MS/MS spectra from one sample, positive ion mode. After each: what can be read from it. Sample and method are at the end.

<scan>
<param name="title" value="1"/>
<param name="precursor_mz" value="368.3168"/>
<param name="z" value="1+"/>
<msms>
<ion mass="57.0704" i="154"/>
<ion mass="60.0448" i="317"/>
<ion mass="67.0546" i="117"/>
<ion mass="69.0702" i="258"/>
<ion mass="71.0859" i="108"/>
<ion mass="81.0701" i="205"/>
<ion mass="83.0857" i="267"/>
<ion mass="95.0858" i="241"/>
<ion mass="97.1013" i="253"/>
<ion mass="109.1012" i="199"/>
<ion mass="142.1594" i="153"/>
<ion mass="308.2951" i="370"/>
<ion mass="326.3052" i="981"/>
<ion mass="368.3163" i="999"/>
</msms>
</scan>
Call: Ion formula C22H42NO3+; adduct and structure open. tR 7.9 min.
Peak formulas, by exact mass: 57.0704 C4H9+; 60.0448 C2H6NO+; 67.0546 C5H7+; 69.0702 C5H9+; 71.0859 C5H11+; 81.0701 C6H9+; 83.0857 C6H11+; 95.0858 C7H11+; 97.1013 C7H13+; 109.1012 C8H13+; 142.1594 C9H20N+; 308.2951 C20H38NO+ (loss of C2H4O2); 326.3052 C20H40NO2+ (loss of C2H2O); 368.3163 C22H42NO3+ (precursor)

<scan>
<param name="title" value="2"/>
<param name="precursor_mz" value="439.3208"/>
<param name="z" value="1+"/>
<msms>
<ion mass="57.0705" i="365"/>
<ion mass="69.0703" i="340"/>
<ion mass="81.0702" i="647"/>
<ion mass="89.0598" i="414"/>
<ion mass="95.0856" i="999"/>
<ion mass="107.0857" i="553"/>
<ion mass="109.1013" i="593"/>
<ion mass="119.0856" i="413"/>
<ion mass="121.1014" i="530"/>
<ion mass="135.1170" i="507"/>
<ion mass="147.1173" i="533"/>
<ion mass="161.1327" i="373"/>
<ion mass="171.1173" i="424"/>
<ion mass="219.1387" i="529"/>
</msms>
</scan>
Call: Best ion formula, uncertain: C29H43O3+. tR 7.8 min.
Peak formulas, by exact mass: 57.0705 C4H9+; 69.0703 C5H9+; 81.0702 C6H9+; 95.0856 C7H11+; 107.0857 C8H11+; 109.1013 C8H13+; 119.0856 C9H11+; 135.1170 C10H15+; 147.1173 C11H15+; 161.1327 C12H17+; 171.1173 C13H15+; 219.1387 C14H19O2+

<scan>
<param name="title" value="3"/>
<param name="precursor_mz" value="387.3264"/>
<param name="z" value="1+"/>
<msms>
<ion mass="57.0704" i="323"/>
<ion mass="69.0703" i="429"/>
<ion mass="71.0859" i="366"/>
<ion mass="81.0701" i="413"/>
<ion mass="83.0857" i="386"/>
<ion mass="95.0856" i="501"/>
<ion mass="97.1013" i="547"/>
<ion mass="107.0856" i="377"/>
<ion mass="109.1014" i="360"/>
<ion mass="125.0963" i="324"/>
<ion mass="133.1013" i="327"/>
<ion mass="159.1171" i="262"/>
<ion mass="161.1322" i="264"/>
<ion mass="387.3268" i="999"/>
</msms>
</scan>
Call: Best ion formula, uncertain: C26H43O2+. tR 7.7 min.
Peak formulas, by exact mass: 57.0704 C4H9+; 69.0703 C5H9+; 71.0859 C5H11+; 81.0701 C6H9+; 83.0857 C6H11+; 95.0856 C7H11+; 97.1013 C7H13+; 107.0856 C8H11+; 109.1014 C8H13+; 159.1171 C12H15+; 161.1322 C12H17+; 387.3268 C26H43O2+ (precursor)

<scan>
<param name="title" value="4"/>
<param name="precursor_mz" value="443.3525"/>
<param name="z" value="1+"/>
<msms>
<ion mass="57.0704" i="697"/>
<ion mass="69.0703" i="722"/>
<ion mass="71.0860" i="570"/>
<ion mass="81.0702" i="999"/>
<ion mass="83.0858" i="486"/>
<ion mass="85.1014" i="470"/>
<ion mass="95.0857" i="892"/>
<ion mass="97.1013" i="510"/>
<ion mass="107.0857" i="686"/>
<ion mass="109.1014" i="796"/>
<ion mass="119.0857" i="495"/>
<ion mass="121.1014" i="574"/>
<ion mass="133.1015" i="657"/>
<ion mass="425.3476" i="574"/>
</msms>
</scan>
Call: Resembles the [M+H]+ spectrum of Ergosterol peroxide (CC(C)C(C)C=CC(C)C1CCC2C1(C)CCC1C23C=CC2(CC(O)CCC12C)OO3, m/z 429.3363); the precursor differs by +CH2. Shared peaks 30, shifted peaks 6. Ion C29H47O3+, neutral C29H46O3. The formula is firmer than the structure. tR 7.7 min.
Peak formulas, by exact mass: 57.0704 C4H9+; 69.0703 C5H9+; 71.0860 C5H11+; 81.0702 C6H9+; 83.0858 C6H11+; 95.0857 C7H11+; 97.1013 C7H13+; 107.0857 C8H11+; 109.1014 C8H13+; 119.0857 C9H11+

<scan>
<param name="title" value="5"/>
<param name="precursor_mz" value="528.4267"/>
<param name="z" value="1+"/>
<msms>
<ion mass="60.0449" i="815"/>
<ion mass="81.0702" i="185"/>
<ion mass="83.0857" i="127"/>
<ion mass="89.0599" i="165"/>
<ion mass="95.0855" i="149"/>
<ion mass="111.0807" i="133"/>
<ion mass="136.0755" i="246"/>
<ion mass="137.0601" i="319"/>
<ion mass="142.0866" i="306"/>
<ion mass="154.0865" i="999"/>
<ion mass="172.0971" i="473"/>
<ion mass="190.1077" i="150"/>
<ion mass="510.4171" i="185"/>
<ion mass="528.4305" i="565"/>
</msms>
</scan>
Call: Unassigned. tR 8.0 min.

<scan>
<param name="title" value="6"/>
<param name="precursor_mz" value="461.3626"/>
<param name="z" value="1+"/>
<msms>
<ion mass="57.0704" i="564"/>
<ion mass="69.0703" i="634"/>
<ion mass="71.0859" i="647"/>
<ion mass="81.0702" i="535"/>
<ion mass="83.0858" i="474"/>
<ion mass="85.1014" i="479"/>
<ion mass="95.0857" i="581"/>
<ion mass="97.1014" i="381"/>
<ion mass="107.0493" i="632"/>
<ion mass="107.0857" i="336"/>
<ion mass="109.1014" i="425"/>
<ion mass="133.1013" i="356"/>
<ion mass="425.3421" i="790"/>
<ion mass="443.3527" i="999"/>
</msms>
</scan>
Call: Level 3: related to the [M+H]+ ion of cholestan-6-oxo-3,5-diol (LMST01010126), CC(C)CCCC(C)C1CCC2C3CC(=O)C4(O)CC(O)CCC4(C)C3CCC12C, with +C2H2O (+42.0106 Da). (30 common, 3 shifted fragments) Likely C29H48O4, observed as [M+H]+. The link is tentative. tR 7.9 min.
Peak formulas, by exact mass: 57.0704 C4H9+; 69.0703 C5H9+; 71.0859 C5H11+; 81.0702 C6H9+; 83.0858 C6H11+; 85.1014 C6H13+; 95.0857 C7H11+; 97.1014 C7H13+; 107.0857 C8H11+; 109.1014 C8H13+; 425.3421 C29H45O2+ (loss of 2 H2O); 443.3527 C29H47O3+ (loss of H2O)

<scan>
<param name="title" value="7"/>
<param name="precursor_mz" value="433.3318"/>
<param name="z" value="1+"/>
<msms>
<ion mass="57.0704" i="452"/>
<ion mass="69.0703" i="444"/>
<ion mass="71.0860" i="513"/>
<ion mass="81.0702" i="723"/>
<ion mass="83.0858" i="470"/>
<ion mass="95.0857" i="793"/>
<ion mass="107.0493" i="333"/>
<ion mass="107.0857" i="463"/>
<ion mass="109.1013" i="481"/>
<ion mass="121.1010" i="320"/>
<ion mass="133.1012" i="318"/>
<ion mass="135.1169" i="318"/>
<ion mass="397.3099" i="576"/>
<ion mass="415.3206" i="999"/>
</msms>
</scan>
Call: Level 3: related to the [M+H-H2O]+ ion of cholestan-6-oxo-3,5-diol (LMST01010126), CC(C)CCCC(C)C1CCC2C3CC(=O)C4(O)CC(O)CCC4(C)C3CCC12C, with +O2 (+31.9898 Da). (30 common, 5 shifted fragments) That gives C27H45O4+. Probably two more oxygens; the site is not known. Treat the relationship as a lead only. tR 7.5 min.
Peak formulas, by exact mass: 57.0704 C4H9+; 69.0703 C5H9+; 71.0860 C5H11+; 81.0702 C6H9+; 83.0858 C6H11+; 95.0857 C7H11+; 107.0857 C8H11+; 109.1013 C8H13+; 135.1169 C10H15+; 397.3099 C27H41O2+ (loss of 2 H2O); 415.3206 C27H43O3+ (loss of H2O)

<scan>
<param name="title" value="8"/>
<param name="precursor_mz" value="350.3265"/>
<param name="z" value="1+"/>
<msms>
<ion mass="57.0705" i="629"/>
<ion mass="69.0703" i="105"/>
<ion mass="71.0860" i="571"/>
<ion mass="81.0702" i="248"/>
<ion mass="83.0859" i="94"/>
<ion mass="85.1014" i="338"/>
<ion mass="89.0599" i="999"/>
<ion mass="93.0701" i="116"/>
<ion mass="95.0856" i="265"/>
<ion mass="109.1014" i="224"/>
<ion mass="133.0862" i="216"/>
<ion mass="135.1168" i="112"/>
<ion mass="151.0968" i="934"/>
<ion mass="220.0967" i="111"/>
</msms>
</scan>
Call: Ion C19H44NO4+, likely [M+NH4]+ of C19H40O4; structure open. Class: Organooxygen compounds. tR 7.4 min.
Peak formulas, by exact mass: 57.0705 C4H9+; 69.0703 C5H9+; 71.0860 C5H11+; 81.0702 C6H9+; 83.0859 C6H11+; 85.1014 C6H13+; 93.0701 C7H9+; 95.0856 C7H11+; 109.1014 C8H13+; 135.1168 C10H15+; 151.0968 C6H15O4+
Candidates for C19H40O4 [M+NH4]+, with the chance of each: 2-[2-(2-tridecoxyethoxy)ethoxy]ethanol, CCCCCCCCCCCCCOCCOCCOCCO 0.44; 2-[2-[2-(11-methyldodecoxy)ethoxy]ethoxy]ethanol, CC(C)CCCCCCCCCCOCCOCCOCCO 0.04; other 0.52

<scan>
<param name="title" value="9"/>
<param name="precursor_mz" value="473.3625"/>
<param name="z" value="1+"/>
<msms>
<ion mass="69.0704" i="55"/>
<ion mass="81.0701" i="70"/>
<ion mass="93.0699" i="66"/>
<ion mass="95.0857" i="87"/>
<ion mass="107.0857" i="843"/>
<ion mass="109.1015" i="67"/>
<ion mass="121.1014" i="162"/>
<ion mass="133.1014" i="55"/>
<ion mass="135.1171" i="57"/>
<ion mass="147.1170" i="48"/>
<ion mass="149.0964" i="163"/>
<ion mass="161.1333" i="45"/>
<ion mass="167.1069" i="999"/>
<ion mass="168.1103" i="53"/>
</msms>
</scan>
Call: Ion formula C30H49O4+; adduct and structure open. tR 7.4 min.
Peak formulas, by exact mass: 69.0704 C5H9+; 81.0701 C6H9+; 93.0699 C7H9+; 95.0857 C7H11+; 107.0857 C8H11+; 109.1015 C8H13+; 135.1171 C10H15+; 147.1170 C11H15+; 149.0964 C10H13O+; 161.1333 C12H17+; 167.1069 C10H15O2+

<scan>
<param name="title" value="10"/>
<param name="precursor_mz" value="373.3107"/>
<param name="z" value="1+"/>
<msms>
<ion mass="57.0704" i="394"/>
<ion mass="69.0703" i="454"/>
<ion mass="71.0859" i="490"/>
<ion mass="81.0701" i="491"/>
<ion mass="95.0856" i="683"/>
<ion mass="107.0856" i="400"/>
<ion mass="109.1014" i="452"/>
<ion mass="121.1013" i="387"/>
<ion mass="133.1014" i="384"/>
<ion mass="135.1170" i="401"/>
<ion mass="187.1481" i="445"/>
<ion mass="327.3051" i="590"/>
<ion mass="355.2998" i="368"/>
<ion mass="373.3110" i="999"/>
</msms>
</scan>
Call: Best ion formula, uncertain: C25H41O2+. tR 7.5 min.
Peak formulas, by exact mass: 57.0704 C4H9+; 69.0703 C5H9+; 71.0859 C5H11+; 81.0701 C6H9+; 95.0856 C7H11+; 107.0856 C8H11+; 109.1014 C8H13+; 135.1170 C10H15+; 187.1481 C14H19+; 327.3051 C24H39+ (loss of CH2O2); 355.2998 C25H39O+ (loss of H2O); 373.3110 C25H41O2+ (precursor)

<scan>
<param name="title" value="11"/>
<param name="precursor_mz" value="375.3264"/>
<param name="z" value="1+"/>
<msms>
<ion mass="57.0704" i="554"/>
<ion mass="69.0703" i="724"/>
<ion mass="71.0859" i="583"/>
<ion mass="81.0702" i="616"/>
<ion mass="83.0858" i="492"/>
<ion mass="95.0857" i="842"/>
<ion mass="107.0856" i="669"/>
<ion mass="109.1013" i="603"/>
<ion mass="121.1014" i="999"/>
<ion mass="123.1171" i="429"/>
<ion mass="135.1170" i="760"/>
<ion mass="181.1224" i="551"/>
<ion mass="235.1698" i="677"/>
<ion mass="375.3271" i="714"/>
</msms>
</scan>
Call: The ion is best explained as C25H43O2+. tR 8.1 min.
Peak formulas, by exact mass: 57.0704 C4H9+; 69.0703 C5H9+; 71.0859 C5H11+; 81.0702 C6H9+; 83.0858 C6H11+; 95.0857 C7H11+; 107.0856 C8H11+; 109.1013 C8H13+; 123.1171 C9H15+; 135.1170 C10H15+; 181.1224 C11H17O2+; 235.1698 C15H23O2+; 375.3271 C25H43O2+ (precursor)

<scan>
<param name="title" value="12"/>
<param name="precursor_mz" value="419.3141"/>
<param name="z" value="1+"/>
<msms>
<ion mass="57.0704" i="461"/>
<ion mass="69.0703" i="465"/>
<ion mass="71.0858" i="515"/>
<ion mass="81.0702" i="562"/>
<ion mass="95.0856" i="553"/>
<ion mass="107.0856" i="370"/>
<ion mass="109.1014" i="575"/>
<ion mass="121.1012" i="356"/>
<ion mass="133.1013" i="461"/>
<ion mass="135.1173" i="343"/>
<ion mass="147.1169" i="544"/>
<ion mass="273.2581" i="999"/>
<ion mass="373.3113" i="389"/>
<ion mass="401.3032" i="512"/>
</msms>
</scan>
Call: Formula only (level 4): ion C26H43O4+; adduct uncertain. tR 7.6 min.
Peak formulas, by exact mass: 57.0704 C4H9+; 69.0703 C5H9+; 71.0858 C5H11+; 81.0702 C6H9+; 95.0856 C7H11+; 107.0856 C8H11+; 109.1014 C8H13+; 135.1173 C10H15+; 147.1169 C11H15+; 273.2581 C20H33+; 373.3113 C25H41O2+ (loss of CH2O2)

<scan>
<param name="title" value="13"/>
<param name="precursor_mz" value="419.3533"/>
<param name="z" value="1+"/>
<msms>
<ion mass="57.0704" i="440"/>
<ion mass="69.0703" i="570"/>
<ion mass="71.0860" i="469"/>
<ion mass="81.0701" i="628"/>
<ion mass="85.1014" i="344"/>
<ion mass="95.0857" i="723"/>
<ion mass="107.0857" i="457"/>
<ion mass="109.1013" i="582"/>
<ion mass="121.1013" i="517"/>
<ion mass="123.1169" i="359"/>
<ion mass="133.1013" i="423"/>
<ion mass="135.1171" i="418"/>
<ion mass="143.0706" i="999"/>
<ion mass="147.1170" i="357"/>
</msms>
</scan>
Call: Level 3: related to the [M+H]+ ion of Cholestan-3-One, CC(C)CCCC(C)C1CCC2C3CCC4CC(=O)CCC4(C)C3CCC12C, with +O2 (+31.9898 Da). (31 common, 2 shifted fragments) Ion C27H47O3+, neutral C27H46O3. Treat the relationship as a lead only. tR 7.7 min.
Peak formulas, by exact mass: 57.0704 C4H9+; 69.0703 C5H9+; 71.0860 C5H11+; 81.0701 C6H9+; 85.1014 C6H13+; 95.0857 C7H11+; 107.0857 C8H11+; 109.1013 C8H13+; 123.1169 C9H15+; 135.1171 C10H15+; 147.1170 C11H15+

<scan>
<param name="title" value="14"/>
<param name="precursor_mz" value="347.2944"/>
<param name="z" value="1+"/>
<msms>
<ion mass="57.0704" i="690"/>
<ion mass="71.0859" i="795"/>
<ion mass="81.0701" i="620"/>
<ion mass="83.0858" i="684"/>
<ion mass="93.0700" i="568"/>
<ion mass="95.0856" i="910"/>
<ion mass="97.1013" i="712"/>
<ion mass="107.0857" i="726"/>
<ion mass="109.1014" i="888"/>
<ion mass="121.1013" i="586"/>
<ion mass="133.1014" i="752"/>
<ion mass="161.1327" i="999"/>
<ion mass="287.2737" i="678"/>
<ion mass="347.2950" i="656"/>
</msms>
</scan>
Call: Ion formula C23H39O2+; adduct and structure open. tR 8.0 min.
Peak formulas, by exact mass: 57.0704 C4H9+; 71.0859 C5H11+; 81.0701 C6H9+; 83.0858 C6H11+; 93.0700 C7H9+; 95.0856 C7H11+; 97.1013 C7H13+; 107.0857 C8H11+; 109.1014 C8H13+; 161.1327 C12H17+; 287.2737 C21H35+ (loss of C2H4O2); 347.2950 C23H39O2+ (precursor)

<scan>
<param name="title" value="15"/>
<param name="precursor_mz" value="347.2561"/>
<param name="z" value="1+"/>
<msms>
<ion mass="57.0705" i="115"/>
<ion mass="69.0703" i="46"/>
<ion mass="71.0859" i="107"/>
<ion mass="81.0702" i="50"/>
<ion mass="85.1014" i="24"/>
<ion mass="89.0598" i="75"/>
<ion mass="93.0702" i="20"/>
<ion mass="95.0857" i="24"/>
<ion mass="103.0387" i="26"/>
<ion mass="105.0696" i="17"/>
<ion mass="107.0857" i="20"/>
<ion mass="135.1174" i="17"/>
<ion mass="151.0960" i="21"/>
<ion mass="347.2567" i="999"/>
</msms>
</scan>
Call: Ion formula C20H36NaO3+; adduct and structure open. This ion alone may not settle the call. tR 7.5 min.
Peak formulas, by exact mass: 57.0705 C4H9+; 69.0703 C5H9+; 71.0859 C5H11+; 81.0702 C6H9+; 85.1014 C6H13+; 93.0702 C7H9+; 95.0857 C7H11+; 103.0387 C4H7O3+; 105.0696 C8H9+; 107.0857 C8H11+; 135.1174 C10H15+; 347.2567 C20H36NaO3+ (precursor)

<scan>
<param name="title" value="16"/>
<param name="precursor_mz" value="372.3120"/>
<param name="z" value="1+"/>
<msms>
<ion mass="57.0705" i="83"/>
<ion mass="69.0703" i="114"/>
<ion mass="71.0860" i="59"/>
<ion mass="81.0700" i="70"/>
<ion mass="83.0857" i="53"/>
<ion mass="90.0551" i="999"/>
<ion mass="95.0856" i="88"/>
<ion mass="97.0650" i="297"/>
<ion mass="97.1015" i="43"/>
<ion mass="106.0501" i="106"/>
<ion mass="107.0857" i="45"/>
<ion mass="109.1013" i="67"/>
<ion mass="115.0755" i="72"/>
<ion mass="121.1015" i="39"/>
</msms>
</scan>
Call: Ion formula C21H42NO4+; adduct and structure open. Class: Carboxylic acids and derivatives. tR 7.7 min.
Peak formulas, by exact mass: 57.0705 C4H9+; 69.0703 C5H9+; 71.0860 C5H11+; 81.0700 C6H9+; 83.0857 C6H11+; 90.0551 C3H8NO2+; 95.0856 C7H11+; 97.0650 C6H9O+; 97.1015 C7H13+; 106.0501 C3H8NO3+; 107.0857 C8H11+; 109.1013 C8H13+; 115.0755 C6H11O2+

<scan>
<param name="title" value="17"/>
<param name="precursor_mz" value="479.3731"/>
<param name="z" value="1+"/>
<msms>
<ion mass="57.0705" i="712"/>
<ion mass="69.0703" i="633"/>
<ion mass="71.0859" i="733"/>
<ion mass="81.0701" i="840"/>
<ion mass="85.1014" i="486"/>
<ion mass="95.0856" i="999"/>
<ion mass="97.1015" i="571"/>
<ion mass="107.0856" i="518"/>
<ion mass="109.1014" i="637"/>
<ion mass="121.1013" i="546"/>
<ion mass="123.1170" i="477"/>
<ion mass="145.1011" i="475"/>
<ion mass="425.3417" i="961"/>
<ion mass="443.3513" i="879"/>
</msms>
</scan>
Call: Ion formula C29H51O5+; adduct and structure open. tR 7.8 min.
Peak formulas, by exact mass: 57.0705 C4H9+; 69.0703 C5H9+; 71.0859 C5H11+; 81.0701 C6H9+; 85.1014 C6H13+; 95.0856 C7H11+; 97.1015 C7H13+; 107.0856 C8H11+; 109.1014 C8H13+; 123.1170 C9H15+; 145.1011 C11H13+; 425.3417 C29H45O2+ (loss of 3 H2O); 443.3513 C29H47O3+ (loss of 2 H2O)

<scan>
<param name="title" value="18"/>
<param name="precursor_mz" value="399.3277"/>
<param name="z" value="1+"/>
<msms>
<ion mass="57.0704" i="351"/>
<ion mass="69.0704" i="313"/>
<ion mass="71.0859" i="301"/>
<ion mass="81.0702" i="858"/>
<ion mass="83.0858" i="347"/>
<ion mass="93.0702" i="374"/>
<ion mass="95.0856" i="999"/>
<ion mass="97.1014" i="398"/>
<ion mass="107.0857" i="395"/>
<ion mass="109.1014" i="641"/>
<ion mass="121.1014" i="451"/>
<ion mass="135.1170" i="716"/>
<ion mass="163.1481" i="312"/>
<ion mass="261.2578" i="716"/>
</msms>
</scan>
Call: Ion formula C27H43O2+; adduct and structure open. tR 7.8 min.
Peak formulas, by exact mass: 57.0704 C4H9+; 69.0704 C5H9+; 71.0859 C5H11+; 81.0702 C6H9+; 83.0858 C6H11+; 93.0702 C7H9+; 95.0856 C7H11+; 97.1014 C7H13+; 107.0857 C8H11+; 109.1014 C8H13+; 135.1170 C10H15+; 163.1481 C12H19+; 261.2578 C19H33+

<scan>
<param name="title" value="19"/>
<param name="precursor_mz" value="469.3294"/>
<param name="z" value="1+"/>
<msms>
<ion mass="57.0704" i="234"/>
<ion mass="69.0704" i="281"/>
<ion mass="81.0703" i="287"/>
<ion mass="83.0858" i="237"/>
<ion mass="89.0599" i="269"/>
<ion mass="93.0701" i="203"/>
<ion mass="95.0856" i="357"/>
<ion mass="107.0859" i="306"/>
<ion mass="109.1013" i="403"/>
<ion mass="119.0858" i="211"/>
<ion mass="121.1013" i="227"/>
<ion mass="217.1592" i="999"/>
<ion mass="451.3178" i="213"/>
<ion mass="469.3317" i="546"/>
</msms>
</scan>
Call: Formula only (level 4): ion C30H45O4+; adduct uncertain. tR 7.5 min.
Peak formulas, by exact mass: 57.0704 C4H9+; 69.0704 C5H9+; 81.0703 C6H9+; 83.0858 C6H11+; 93.0701 C7H9+; 95.0856 C7H11+; 107.0859 C8H11+; 109.1013 C8H13+; 119.0858 C9H11+; 217.1592 C15H21O+; 469.3317 C30H45O4+ (precursor)

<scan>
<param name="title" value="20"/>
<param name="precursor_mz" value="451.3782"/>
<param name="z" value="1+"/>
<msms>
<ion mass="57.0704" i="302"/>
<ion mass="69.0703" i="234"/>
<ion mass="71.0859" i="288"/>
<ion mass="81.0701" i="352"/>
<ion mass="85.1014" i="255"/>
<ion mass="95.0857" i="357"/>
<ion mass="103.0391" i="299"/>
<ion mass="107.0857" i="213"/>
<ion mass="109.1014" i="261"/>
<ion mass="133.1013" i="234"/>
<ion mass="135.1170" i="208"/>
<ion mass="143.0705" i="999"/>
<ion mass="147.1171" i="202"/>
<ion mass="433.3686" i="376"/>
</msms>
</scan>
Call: Ion formula C28H51O4+; adduct and structure open. This ion alone may not settle the call. tR 7.4 min.
Peak formulas, by exact mass: 57.0704 C4H9+; 69.0703 C5H9+; 71.0859 C5H11+; 81.0701 C6H9+; 85.1014 C6H13+; 95.0857 C7H11+; 103.0391 C4H7O3+; 107.0857 C8H11+; 109.1014 C8H13+; 135.1170 C10H15+; 143.0705 C7H11O3+; 147.1171 C11H15+; 433.3686 C28H49O3+ (loss of H2O)

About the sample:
Organism or sample type: Homo sapiens
MS platform: Q Exactive
Sample metadata: method: C18 RP-UHPLC Q Exactive positive; material: feces; swab type: S3; extract: 90% methanol
Study: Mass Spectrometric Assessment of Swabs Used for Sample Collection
Keywords: Swab, metabolomics, GNPS, feces
